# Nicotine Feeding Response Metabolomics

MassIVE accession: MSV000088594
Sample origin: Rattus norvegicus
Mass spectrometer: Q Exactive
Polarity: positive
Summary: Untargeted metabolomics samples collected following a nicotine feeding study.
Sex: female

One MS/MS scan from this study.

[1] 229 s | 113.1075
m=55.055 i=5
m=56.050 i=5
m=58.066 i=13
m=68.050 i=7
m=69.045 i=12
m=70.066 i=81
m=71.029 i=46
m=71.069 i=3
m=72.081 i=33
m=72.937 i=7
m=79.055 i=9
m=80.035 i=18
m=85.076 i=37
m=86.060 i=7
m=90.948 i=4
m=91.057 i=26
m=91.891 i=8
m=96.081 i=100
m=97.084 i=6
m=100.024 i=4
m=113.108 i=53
Ion formula C6H13N2+; adduct and structure open. Confidence 1.00.
Assigned peaks: 113.108 C6H13N2+ precursor | 96.081 C6H10N+ (NH3 lost) | 85.076 C4H9N2+ (C2H4 lost) | 72.081 C4H10N+ (C2H3N lost) | 70.066 C4H8N+ (C2H5N lost) | 69.045 C3H5N2+ (C3H8 lost) | 68.050 C4H6N+ (C2H7N lost) | 58.066 C3H8N+ (C3H5N lost) | 56.050 C3H6N+ (C3H7N lost) | 55.055 C4H7+ (C2H6N2 lost)
